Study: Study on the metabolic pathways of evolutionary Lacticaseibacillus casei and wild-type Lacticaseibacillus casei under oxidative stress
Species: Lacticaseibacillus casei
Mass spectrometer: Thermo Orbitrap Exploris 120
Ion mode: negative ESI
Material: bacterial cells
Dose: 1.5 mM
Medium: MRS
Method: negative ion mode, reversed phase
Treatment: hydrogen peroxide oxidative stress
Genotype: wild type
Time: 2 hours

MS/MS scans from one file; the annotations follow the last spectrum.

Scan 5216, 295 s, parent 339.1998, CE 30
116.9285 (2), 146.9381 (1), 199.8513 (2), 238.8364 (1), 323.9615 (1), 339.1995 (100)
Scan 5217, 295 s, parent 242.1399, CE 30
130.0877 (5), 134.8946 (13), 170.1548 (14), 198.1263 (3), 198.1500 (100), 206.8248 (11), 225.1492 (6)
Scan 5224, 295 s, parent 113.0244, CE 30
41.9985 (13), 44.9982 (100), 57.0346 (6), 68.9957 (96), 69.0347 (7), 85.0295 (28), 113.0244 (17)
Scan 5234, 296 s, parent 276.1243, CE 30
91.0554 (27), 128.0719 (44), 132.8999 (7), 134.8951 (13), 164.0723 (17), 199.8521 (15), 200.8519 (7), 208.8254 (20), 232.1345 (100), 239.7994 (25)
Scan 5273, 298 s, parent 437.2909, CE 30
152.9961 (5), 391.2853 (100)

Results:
5216 (339.1998): Unassigned.
5217 (242.1399): Ion C12H20NO4-, likely [M-H]- of C12H21NO4; structure open. Class: Carboxylic acids and derivatives. Confidence 0.95.
Annotated peaks: m/z 130.0877 C6H12NO2- | m/z 170.1548 C10H20NO- loss of C2O3 | m/z 198.1500 C11H20NO2- loss of CO2
5224 (113.0244): The ion is C5H5O3-. Confidence 0.97.
Annotated peaks: m/z 44.9982 CHO2- loss of C4H4O | m/z 57.0346 C3H5O- loss of C2O2 | m/z 69.0347 C4H5O- loss of CO2 | m/z 85.0295 C4H5O2- loss of CO | m/z 113.0244 precursor
5234 (276.1243): Ion C15H18NO4-, likely [M-H]- of C15H19NO4; structure open. Class: Carboxylic acids and derivatives.
Annotated peaks: m/z 91.0554 C7H7- | m/z 128.0719 C6H10NO2- | m/z 164.0723 C9H10NO2- | m/z 232.1345 C14H18NO2- loss of CO2
Ranked candidates for C15H19NO4 [M-H]-: 0.14 CC(C)CC(=O)C(=O)NC(Cc1ccccc1)C(=O)O (in silico) | 0.04 CCC(C)C(=O)C(=O)NC(Cc1ccccc1)C(=O)O (in silico) | 0.82 none of these
5273 (437.2909): The ion is C25H41O6-. Class: Steroids and steroid derivatives. Confidence 1.00.
Annotated peaks: m/z 391.2853 C24H39O4- loss of CH2O2
